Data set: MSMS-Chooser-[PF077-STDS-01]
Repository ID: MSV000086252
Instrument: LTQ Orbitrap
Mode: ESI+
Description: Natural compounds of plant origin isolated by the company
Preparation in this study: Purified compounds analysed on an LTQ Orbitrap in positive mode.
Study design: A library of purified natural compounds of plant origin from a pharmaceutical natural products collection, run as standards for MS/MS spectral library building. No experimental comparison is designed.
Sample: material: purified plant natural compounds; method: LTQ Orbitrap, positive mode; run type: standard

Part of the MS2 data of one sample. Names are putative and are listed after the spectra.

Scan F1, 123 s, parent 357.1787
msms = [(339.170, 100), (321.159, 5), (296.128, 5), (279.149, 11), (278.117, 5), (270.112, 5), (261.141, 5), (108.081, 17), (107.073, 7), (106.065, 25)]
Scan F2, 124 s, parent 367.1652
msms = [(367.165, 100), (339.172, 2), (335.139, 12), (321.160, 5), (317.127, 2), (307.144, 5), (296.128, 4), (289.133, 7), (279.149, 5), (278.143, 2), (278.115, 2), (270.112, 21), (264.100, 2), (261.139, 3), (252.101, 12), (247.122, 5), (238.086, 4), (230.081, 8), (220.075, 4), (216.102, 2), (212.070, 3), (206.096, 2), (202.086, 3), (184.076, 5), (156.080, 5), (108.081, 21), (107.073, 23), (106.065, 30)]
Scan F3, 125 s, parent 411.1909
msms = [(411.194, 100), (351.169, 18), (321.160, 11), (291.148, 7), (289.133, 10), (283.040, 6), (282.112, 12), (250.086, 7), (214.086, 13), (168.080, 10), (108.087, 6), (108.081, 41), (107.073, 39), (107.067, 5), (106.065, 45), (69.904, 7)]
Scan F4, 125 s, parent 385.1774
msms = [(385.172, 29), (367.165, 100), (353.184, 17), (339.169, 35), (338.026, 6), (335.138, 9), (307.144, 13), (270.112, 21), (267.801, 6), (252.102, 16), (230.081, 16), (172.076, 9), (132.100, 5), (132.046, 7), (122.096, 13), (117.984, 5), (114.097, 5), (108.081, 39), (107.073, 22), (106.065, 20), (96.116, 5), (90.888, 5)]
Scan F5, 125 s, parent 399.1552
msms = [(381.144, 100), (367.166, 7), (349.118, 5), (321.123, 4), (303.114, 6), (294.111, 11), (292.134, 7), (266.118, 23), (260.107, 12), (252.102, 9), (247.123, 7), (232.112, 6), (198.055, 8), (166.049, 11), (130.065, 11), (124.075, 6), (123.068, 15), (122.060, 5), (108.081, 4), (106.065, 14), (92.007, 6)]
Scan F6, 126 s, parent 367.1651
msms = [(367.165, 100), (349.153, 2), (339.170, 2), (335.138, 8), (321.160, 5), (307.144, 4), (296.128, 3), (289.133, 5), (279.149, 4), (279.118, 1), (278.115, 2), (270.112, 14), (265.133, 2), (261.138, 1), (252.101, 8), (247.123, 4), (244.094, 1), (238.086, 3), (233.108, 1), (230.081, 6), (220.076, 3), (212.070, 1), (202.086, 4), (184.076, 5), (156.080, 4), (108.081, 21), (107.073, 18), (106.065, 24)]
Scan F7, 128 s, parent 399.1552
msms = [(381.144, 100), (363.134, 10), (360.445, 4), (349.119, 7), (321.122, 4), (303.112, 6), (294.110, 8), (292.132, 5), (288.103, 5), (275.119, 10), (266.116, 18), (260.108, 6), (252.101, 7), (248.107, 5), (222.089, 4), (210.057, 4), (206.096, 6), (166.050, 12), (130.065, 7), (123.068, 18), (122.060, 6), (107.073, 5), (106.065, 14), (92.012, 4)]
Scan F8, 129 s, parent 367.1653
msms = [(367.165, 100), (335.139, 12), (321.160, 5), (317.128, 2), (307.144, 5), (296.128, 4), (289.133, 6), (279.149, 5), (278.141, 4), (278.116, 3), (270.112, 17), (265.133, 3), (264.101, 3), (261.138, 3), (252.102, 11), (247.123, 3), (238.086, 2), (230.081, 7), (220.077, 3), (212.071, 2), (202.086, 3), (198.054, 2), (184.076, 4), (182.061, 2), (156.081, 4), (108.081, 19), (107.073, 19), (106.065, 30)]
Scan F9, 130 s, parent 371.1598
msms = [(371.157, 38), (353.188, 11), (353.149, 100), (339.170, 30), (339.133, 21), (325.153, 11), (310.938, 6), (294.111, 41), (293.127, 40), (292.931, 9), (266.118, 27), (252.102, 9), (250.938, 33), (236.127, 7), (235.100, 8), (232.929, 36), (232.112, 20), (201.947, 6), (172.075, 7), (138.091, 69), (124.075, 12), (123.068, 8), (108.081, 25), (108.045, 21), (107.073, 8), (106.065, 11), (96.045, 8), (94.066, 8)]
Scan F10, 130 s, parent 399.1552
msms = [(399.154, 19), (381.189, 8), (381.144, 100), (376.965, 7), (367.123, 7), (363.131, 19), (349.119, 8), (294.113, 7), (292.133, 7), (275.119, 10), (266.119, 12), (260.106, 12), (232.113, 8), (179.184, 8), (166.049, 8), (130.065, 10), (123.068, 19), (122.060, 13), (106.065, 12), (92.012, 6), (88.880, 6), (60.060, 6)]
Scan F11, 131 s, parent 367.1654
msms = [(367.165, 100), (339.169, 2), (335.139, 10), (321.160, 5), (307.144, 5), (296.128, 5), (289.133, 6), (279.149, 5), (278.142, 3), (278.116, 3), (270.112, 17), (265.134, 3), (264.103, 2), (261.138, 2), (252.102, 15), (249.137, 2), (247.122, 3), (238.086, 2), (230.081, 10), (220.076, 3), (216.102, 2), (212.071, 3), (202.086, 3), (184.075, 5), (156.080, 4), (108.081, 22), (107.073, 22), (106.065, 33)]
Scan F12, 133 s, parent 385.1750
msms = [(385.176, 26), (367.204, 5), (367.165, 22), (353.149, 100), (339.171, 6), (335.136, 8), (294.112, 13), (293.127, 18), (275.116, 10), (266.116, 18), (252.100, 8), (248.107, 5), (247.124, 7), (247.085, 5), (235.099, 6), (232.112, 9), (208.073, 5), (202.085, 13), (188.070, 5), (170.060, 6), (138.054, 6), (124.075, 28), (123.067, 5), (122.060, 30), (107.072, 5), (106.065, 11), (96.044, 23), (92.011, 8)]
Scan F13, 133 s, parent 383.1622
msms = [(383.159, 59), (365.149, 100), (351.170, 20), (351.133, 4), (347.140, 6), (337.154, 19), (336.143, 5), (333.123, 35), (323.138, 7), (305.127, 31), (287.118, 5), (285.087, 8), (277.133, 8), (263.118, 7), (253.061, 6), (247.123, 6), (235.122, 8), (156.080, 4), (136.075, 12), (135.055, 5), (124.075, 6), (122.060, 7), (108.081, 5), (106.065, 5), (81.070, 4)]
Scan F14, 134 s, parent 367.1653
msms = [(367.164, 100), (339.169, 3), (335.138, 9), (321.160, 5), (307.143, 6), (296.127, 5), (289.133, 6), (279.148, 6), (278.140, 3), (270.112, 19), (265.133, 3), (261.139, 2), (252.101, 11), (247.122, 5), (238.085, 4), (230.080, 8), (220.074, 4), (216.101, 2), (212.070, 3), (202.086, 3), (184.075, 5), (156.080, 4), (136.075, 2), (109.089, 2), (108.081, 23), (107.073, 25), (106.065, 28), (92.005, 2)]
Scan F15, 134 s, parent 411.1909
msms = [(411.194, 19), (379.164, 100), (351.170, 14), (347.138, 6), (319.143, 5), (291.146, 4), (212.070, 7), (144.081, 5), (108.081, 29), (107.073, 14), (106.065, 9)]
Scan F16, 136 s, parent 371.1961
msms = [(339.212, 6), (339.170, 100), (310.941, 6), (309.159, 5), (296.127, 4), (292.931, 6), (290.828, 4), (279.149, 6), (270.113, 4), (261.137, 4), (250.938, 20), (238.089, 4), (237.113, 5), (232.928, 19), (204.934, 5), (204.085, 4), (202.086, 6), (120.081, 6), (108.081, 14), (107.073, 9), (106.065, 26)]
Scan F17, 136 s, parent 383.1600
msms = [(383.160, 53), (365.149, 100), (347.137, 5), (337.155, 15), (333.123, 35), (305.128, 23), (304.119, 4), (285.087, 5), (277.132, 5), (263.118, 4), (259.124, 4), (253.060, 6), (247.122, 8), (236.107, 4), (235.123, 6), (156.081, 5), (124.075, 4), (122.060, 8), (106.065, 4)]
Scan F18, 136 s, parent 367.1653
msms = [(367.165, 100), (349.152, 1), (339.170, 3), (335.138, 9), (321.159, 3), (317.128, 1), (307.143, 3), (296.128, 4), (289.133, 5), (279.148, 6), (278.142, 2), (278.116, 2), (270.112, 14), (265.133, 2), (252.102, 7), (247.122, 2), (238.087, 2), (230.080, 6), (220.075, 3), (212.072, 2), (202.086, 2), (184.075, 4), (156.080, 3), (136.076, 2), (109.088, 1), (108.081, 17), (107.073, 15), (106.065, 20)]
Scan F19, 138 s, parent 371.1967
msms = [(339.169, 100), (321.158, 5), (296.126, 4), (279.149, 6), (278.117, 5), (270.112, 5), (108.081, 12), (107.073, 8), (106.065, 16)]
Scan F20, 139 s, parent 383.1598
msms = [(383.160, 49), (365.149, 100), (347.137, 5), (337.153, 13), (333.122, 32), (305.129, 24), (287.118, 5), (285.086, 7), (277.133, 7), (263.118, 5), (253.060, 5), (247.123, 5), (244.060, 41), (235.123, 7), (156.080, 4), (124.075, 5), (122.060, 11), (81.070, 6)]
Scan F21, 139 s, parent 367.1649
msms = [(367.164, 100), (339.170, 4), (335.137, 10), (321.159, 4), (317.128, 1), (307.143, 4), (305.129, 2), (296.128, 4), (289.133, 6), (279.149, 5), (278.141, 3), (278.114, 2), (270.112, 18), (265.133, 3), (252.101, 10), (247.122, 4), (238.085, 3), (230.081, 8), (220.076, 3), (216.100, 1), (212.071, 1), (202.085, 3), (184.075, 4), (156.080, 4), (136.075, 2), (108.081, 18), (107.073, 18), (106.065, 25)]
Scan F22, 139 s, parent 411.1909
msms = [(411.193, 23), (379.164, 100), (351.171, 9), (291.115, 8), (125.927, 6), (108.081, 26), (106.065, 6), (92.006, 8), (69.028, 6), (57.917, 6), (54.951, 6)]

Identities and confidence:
F1 (357.1787): Ion C20H25N2O4+, likely [M+H]+ of C20H24N2O4; structure open.
Annotated peaks: m/z 106.065 C7H8N+; m/z 108.081 C7H10N+; m/z 270.112 C16H16NO3+; m/z 278.117 C18H16NO2+; m/z 279.149 C18H19N2O+; m/z 296.128 C18H18NO3+; m/z 321.159 C20H21N2O2+; m/z 339.170 C20H23N2O3+
F2 (367.1652): Ion formula C21H23N2O4+; adduct and structure open. Class: Corynanthean-type alkaloids.
Annotated peaks: m/z 106.065 C7H8N+; m/z 108.081 C7H10N+; m/z 156.080 C11H10N+; m/z 184.076 C12H10NO+; m/z 202.086 C12H12NO2+; m/z 206.096 C15H12N+; m/z 212.070 C13H10NO2+; m/z 216.102 C13H14NO2+; m/z 220.075 C15H10NO+; m/z 230.081 C13H12NO3+; m/z 238.086 C15H12NO2+; m/z 247.122 C17H15N2+; m/z 252.101 C16H14NO2+; m/z 261.139 C18H17N2+; m/z 264.100 C17H14NO2+; m/z 270.112 C16H16NO3+; m/z 278.115 C18H16NO2+; m/z 279.149 C18H19N2O+; m/z 289.133 C19H17N2O+; m/z 296.128 C18H18NO3+; m/z 307.144 C19H19N2O2+; m/z 317.127 C20H17N2O2+; m/z 321.160 C20H21N2O2+; m/z 335.139 C20H19N2O3+; m/z 339.172 C20H23N2O3+; m/z 367.165 precursor
F3 (411.1909): Ion C23H27N2O5+, likely [M+H]+ of C23H26N2O5; structure open. Class: Corynanthean-type alkaloids.
Candidates for C23H26N2O5 [M+H]+, with the chance of each: Picraline, CC=C1CN2C3CC45c6ccccc6NC4(O3)C2CC1C5(COC(C)=O)C(=O)OC: 30%; CC=C1CN2C3CC45c6ccccc6N(C(C)=O)C4(O3)C2CC1C5(CO)C(=O)OC (in silico): 5%; none of these: 65%
Annotated peaks: m/z 106.065 C7H8N+; m/z 108.081 C7H10N+; m/z 168.080 C12H10N+; m/z 214.086 C13H12NO2+; m/z 250.086 C16H12NO2+; m/z 282.112 C17H16NO3+; m/z 289.133 C19H17N2O+; m/z 291.148 C19H19N2O+; m/z 321.160 C20H21N2O2+; m/z 351.169 C21H23N2O3+; m/z 411.194 precursor
F4 (385.1774): Ion C21H25N2O5+, likely [M+H]+ of C21H24N2O5; structure open.
Annotated peaks: m/z 106.065 C7H8N+; m/z 108.081 C7H10N+; m/z 122.096 C8H12N+; m/z 172.076 C11H10NO+; m/z 230.081 C13H12NO3+; m/z 252.102 C16H14NO2+; m/z 270.112 C16H16NO3+; m/z 307.144 C19H19N2O2+; m/z 335.138 C20H19N2O3+; m/z 339.169 C20H23N2O3+; m/z 367.165 C21H23N2O4+; m/z 385.172 precursor
F5 (399.1552): Ion C21H23N2O6+, likely [M+H]+ of C21H22N2O6; structure open.
Annotated peaks: m/z 106.065 C7H8N+; m/z 108.081 C7H10N+; m/z 122.060 C7H8NO+; m/z 124.075 C7H10NO+; m/z 130.065 C9H8N+; m/z 166.049 C8H8NO3+; m/z 198.055 C12H8NO2+; m/z 232.112 C17H14N+; m/z 247.123 C17H15N2+; m/z 252.102 C16H14NO2+; m/z 260.107 C18H14NO+; m/z 266.118 C17H16NO2+; m/z 292.134 C19H18NO2+; m/z 294.111 C18H16NO3+; m/z 303.114 C19H15N2O2+; m/z 321.123 C19H17N2O3+; m/z 349.118 C20H17N2O4+; m/z 381.144 C21H21N2O5+
F6 (367.1651): Ion formula C21H23N2O4+; adduct and structure open. Class: Corynanthean-type alkaloids.
Annotated peaks: m/z 106.065 C7H8N+; m/z 108.081 C7H10N+; m/z 156.080 C11H10N+; m/z 184.076 C12H10NO+; m/z 202.086 C12H12NO2+; m/z 212.070 C13H10NO2+; m/z 220.076 C15H10NO+; m/z 230.081 C13H12NO3+; m/z 233.108 C16H13N2+; m/z 238.086 C15H12NO2+; m/z 247.123 C17H15N2+; m/z 252.101 C16H14NO2+; m/z 261.138 C18H17N2+; m/z 265.133 C17H17N2O+; m/z 270.112 C16H16NO3+; m/z 278.115 C18H16NO2+; m/z 279.149 C18H19N2O+; m/z 289.133 C19H17N2O+; m/z 296.128 C18H18NO3+; m/z 307.144 C19H19N2O2+; m/z 321.160 C20H21N2O2+; m/z 335.138 C20H19N2O3+; m/z 339.170 C20H23N2O3+; m/z 349.153 C21H21N2O3+; m/z 367.165 precursor
F7 (399.1552): Ion C21H23N2O6+, likely [M+H]+ of C21H22N2O6; structure open.
Annotated peaks: m/z 106.065 C7H8N+; m/z 122.060 C7H8NO+; m/z 130.065 C9H8N+; m/z 166.050 C8H8NO3+; m/z 206.096 C15H12N+; m/z 210.057 C13H8NO2+; m/z 248.107 C17H14NO+; m/z 252.101 C16H14NO2+; m/z 260.108 C18H14NO+; m/z 266.116 C17H16NO2+; m/z 275.119 C18H15N2O+; m/z 288.103 C19H14NO2+; m/z 292.132 C19H18NO2+; m/z 303.112 C19H15N2O2+; m/z 321.122 C19H17N2O3+; m/z 349.119 C20H17N2O4+; m/z 363.134 C21H19N2O4+; m/z 381.144 C21H21N2O5+
F8 (367.1653): Ion formula C21H23N2O4+; adduct and structure open. Class: Corynanthean-type alkaloids.
Annotated peaks: m/z 106.065 C7H8N+; m/z 108.081 C7H10N+; m/z 156.081 C11H10N+; m/z 182.061 C12H8NO+; m/z 184.076 C12H10NO+; m/z 198.054 C12H8NO2+; m/z 202.086 C12H12NO2+; m/z 212.071 C13H10NO2+; m/z 220.077 C15H10NO+; m/z 230.081 C13H12NO3+; m/z 238.086 C15H12NO2+; m/z 247.123 C17H15N2+; m/z 252.102 C16H14NO2+; m/z 261.138 C18H17N2+; m/z 264.101 C17H14NO2+; m/z 265.133 C17H17N2O+; m/z 270.112 C16H16NO3+; m/z 278.116 C18H16NO2+; m/z 279.149 C18H19N2O+; m/z 289.133 C19H17N2O+; m/z 296.128 C18H18NO3+; m/z 307.144 C19H19N2O2+; m/z 317.128 C20H17N2O2+; m/z 321.160 C20H21N2O2+; m/z 335.139 C20H19N2O3+; m/z 367.165 precursor
F9 (371.1598): Tentative composition C20H23N2O5+.
Annotated peaks: m/z 94.066 C6H8N+; m/z 96.045 C5H6NO+; m/z 106.065 C7H8N+; m/z 108.045 C6H6NO+; m/z 108.081 C7H10N+; m/z 124.075 C7H10NO+; m/z 138.091 C8H12NO+; m/z 172.075 C11H10NO+; m/z 232.112 C17H14N+; m/z 236.127 C13H18NO3+; m/z 252.102 C16H14NO2+; m/z 266.118 C17H16NO2+; m/z 293.127 C18H17N2O2+; m/z 294.111 C18H16NO3+; m/z 325.153 C19H21N2O3+; m/z 339.133 C19H19N2O4+; m/z 353.149 C20H21N2O4+; m/z 371.157 precursor
F10 (399.1552): Ion C21H23N2O6+, likely [M+H]+ of C21H22N2O6; structure open.
Annotated peaks: m/z 106.065 C7H8N+; m/z 122.060 C7H8NO+; m/z 130.065 C9H8N+; m/z 166.049 C8H8NO3+; m/z 232.113 C17H14N+; m/z 260.106 C18H14NO+; m/z 266.119 C17H16NO2+; m/z 275.119 C18H15N2O+; m/z 292.133 C19H18NO2+; m/z 294.113 C18H16NO3+; m/z 349.119 C20H17N2O4+; m/z 363.131 C21H19N2O4+; m/z 381.144 C21H21N2O5+; m/z 399.154 precursor
F11 (367.1654): Ion formula C21H23N2O4+; adduct and structure open. Class: Corynanthean-type alkaloids.
Annotated peaks: m/z 106.065 C7H8N+; m/z 108.081 C7H10N+; m/z 156.080 C11H10N+; m/z 184.075 C12H10NO+; m/z 202.086 C12H12NO2+; m/z 212.071 C13H10NO2+; m/z 216.102 C13H14NO2+; m/z 220.076 C15H10NO+; m/z 230.081 C13H12NO3+; m/z 238.086 C15H12NO2+; m/z 247.122 C17H15N2+; m/z 249.137 C17H17N2+; m/z 252.102 C16H14NO2+; m/z 261.138 C18H17N2+; m/z 264.103 C17H14NO2+; m/z 265.134 C17H17N2O+; m/z 270.112 C16H16NO3+; m/z 278.116 C18H16NO2+; m/z 279.149 C18H19N2O+; m/z 289.133 C19H17N2O+; m/z 296.128 C18H18NO3+; m/z 307.144 C19H19N2O2+; m/z 321.160 C20H21N2O2+; m/z 335.139 C20H19N2O3+; m/z 339.169 C20H23N2O3+; m/z 367.165 precursor
F12 (385.1750): Ion formula C21H25N2O5+; adduct and structure open.
Annotated peaks: m/z 96.044 C5H6NO+; m/z 106.065 C7H8N+; m/z 122.060 C7H8NO+; m/z 124.075 C7H10NO+; m/z 138.054 C7H8NO2+; m/z 170.060 C11H8NO+; m/z 188.070 C11H10NO2+; m/z 202.085 C12H12NO2+; m/z 232.112 C17H14N+; m/z 247.124 C17H15N2+; m/z 248.107 C17H14NO+; m/z 266.116 C17H16NO2+; m/z 275.116 C18H15N2O+; m/z 293.127 C18H17N2O2+; m/z 294.112 C18H16NO3+; m/z 335.136 C20H19N2O3+; m/z 339.171 C20H23N2O3+; m/z 353.149 C20H21N2O4+; m/z 367.165 C21H23N2O4+; m/z 385.176 precursor
F13 (383.1622): Ion C21H23N2O5+, likely [M+H]+ of C21H22N2O5; structure open.
Annotated peaks: m/z 81.070 C6H9+; m/z 106.065 C7H8N+; m/z 108.081 C7H10N+; m/z 122.060 C7H8NO+; m/z 124.075 C7H10NO+; m/z 135.055 C7H7N2O+; m/z 136.075 C8H10NO+; m/z 156.080 C11H10N+; m/z 235.122 C16H15N2+; m/z 247.123 C17H15N2+; m/z 253.061 C14H9N2O3+; m/z 263.118 C17H15N2O+; m/z 277.133 C18H17N2O+; m/z 285.087 C15H13N2O4+; m/z 287.118 C19H15N2O+; m/z 305.127 C19H17N2O2+; m/z 323.138 C19H19N2O3+; m/z 333.123 C20H17N2O3+; m/z 337.154 C20H21N2O3+; m/z 347.140 C21H19N2O3+; m/z 351.133 C20H19N2O4+; m/z 365.149 C21H21N2O4+; m/z 383.159 precursor
F14 (367.1653): Ion formula C21H23N2O4+; adduct and structure open. Class: Corynanthean-type alkaloids.
Annotated peaks: m/z 106.065 C7H8N+; m/z 108.081 C7H10N+; m/z 136.075 C8H10NO+; m/z 156.080 C11H10N+; m/z 184.075 C12H10NO+; m/z 202.086 C12H12NO2+; m/z 212.070 C13H10NO2+; m/z 216.101 C13H14NO2+; m/z 220.074 C15H10NO+; m/z 230.080 C13H12NO3+; m/z 238.085 C15H12NO2+; m/z 247.122 C17H15N2+; m/z 252.101 C16H14NO2+; m/z 261.139 C18H17N2+; m/z 265.133 C17H17N2O+; m/z 270.112 C16H16NO3+; m/z 278.140 C15H20NO4+; m/z 279.148 C18H19N2O+; m/z 289.133 C19H17N2O+; m/z 296.127 C18H18NO3+; m/z 307.143 C19H19N2O2+; m/z 321.160 C20H21N2O2+; m/z 335.138 C20H19N2O3+; m/z 339.169 C20H23N2O3+; m/z 367.164 precursor
F15 (411.1909): Ion C23H27N2O5+, likely [M+H]+ of C23H26N2O5; structure open.
Annotated peaks: m/z 106.065 C7H8N+; m/z 108.081 C7H10N+; m/z 144.081 C10H10N+; m/z 212.070 C13H10NO2+; m/z 319.143 C20H19N2O2+; m/z 347.138 C21H19N2O3+; m/z 351.170 C21H23N2O3+; m/z 379.164 C22H23N2O4+; m/z 411.194 precursor
F16 (371.1961): Ion C21H27N2O4+, likely [M+H]+ of C21H26N2O4; structure open.
Candidates for C21H26N2O4 [M+H]+, with the chance of each: CC=C1CNC2CC1C(C(=O)OC)C13CC(OC)OC21Nc1ccccc13: 34%; Aspidodasycarpine, CC=C1CNC2CC1C(CO)(C(=O)OC)C13CCOC21Nc1ccccc13: 9%; none of these: 57%
Annotated peaks: m/z 106.065 C7H8N+; m/z 108.081 C7H10N+; m/z 120.081 C8H10N+; m/z 202.086 C12H12NO2+; m/z 237.113 C13H17O4+; m/z 261.137 C18H17N2+; m/z 270.113 C16H16NO3+; m/z 279.149 C18H19N2O+; m/z 296.127 C18H18NO3+; m/z 309.159 C19H21N2O2+; m/z 339.170 C20H23N2O3+
F17 (383.1600): Ion C21H23N2O5+, likely [M+H]+ of C21H22N2O5; structure open.
Annotated peaks: m/z 106.065 C7H8N+; m/z 122.060 C7H8NO+; m/z 124.075 C7H10NO+; m/z 156.081 C11H10N+; m/z 235.123 C16H15N2+; m/z 236.107 C16H14NO+; m/z 247.122 C17H15N2+; m/z 253.060 C14H9N2O3+; m/z 259.124 C18H15N2+; m/z 263.118 C17H15N2O+; m/z 277.132 C18H17N2O+; m/z 285.087 C15H13N2O4+; m/z 304.119 C16H18NO5+; m/z 305.128 C19H17N2O2+; m/z 333.123 C20H17N2O3+; m/z 337.155 C20H21N2O3+; m/z 347.137 C21H19N2O3+; m/z 365.149 C21H21N2O4+; m/z 383.160 precursor
F18 (367.1653): Ion formula C21H23N2O4+; adduct and structure open. Class: Corynanthean-type alkaloids.
Annotated peaks: m/z 106.065 C7H8N+; m/z 108.081 C7H10N+; m/z 136.076 C8H10NO+; m/z 156.080 C11H10N+; m/z 184.075 C12H10NO+; m/z 202.086 C12H12NO2+; m/z 212.072 C13H10NO2+; m/z 220.075 C15H10NO+; m/z 230.080 C13H12NO3+; m/z 238.087 C15H12NO2+; m/z 247.122 C17H15N2+; m/z 252.102 C16H14NO2+; m/z 265.133 C17H17N2O+; m/z 270.112 C16H16NO3+; m/z 278.116 C18H16NO2+; m/z 279.148 C18H19N2O+; m/z 289.133 C19H17N2O+; m/z 296.128 C18H18NO3+; m/z 307.143 C19H19N2O2+; m/z 317.128 C20H17N2O2+; m/z 321.159 C20H21N2O2+; m/z 335.138 C20H19N2O3+; m/z 339.170 C20H23N2O3+; m/z 349.152 C21H21N2O3+; m/z 367.165 precursor
F19 (371.1967): Ion C21H27N2O4+, likely [M+H]+ of C21H26N2O4; structure open.
Candidates for C21H26N2O4 [M+H]+, with the chance of each: CC=C1CNC2CC1C(C(=O)OC)C13CC(OC)OC21Nc1ccccc13: 34%; Aspidodasycarpine, CC=C1CNC2CC1C(CO)(C(=O)OC)C13CCOC21Nc1ccccc13: 9%; none of these: 57%
Annotated peaks: m/z 106.065 C7H8N+; m/z 108.081 C7H10N+; m/z 270.112 C16H16NO3+; m/z 278.117 C18H16NO2+; m/z 279.149 C18H19N2O+; m/z 296.126 C18H18NO3+; m/z 321.158 C20H21N2O2+; m/z 339.169 C20H23N2O3+
F20 (383.1598): Ion C21H23N2O5+, likely [M+H]+ of C21H22N2O5; structure open.
Annotated peaks: m/z 81.070 C6H9+; m/z 122.060 C7H8NO+; m/z 124.075 C7H10NO+; m/z 156.080 C11H10N+; m/z 235.123 C16H15N2+; m/z 244.060 C13H10NO4+; m/z 247.123 C17H15N2+; m/z 253.060 C14H9N2O3+; m/z 263.118 C17H15N2O+; m/z 277.133 C18H17N2O+; m/z 285.086 C15H13N2O4+; m/z 287.118 C19H15N2O+; m/z 305.129 C19H17N2O2+; m/z 333.122 C20H17N2O3+; m/z 337.153 C20H21N2O3+; m/z 347.137 C21H19N2O3+; m/z 365.149 C21H21N2O4+; m/z 383.160 precursor
F21 (367.1649): Ion formula C21H23N2O4+; adduct and structure open. Class: Corynanthean-type alkaloids.
Annotated peaks: m/z 106.065 C7H8N+; m/z 108.081 C7H10N+; m/z 136.075 C8H10NO+; m/z 156.080 C11H10N+; m/z 184.075 C12H10NO+; m/z 202.085 C12H12NO2+; m/z 212.071 C13H10NO2+; m/z 216.100 C13H14NO2+; m/z 220.076 C15H10NO+; m/z 230.081 C13H12NO3+; m/z 238.085 C15H12NO2+; m/z 247.122 C17H15N2+; m/z 252.101 C16H14NO2+; m/z 265.133 C17H17N2O+; m/z 270.112 C16H16NO3+; m/z 278.141 C15H20NO4+; m/z 279.149 C18H19N2O+; m/z 289.133 C19H17N2O+; m/z 296.128 C18H18NO3+; m/z 305.129 C19H17N2O2+; m/z 307.143 C19H19N2O2+; m/z 317.128 C20H17N2O2+; m/z 321.159 C20H21N2O2+; m/z 335.137 C20H19N2O3+; m/z 339.170 C20H23N2O3+; m/z 367.164 precursor
F22 (411.1909): Ion C23H27N2O5+, likely [M+H]+ of C23H26N2O5; structure open.
Annotated peaks: m/z 106.065 C7H8N+; m/z 108.081 C7H10N+; m/z 291.115 C18H15N2O2+; m/z 351.171 C21H23N2O3+; m/z 379.164 C22H23N2O4+; m/z 411.193 precursor
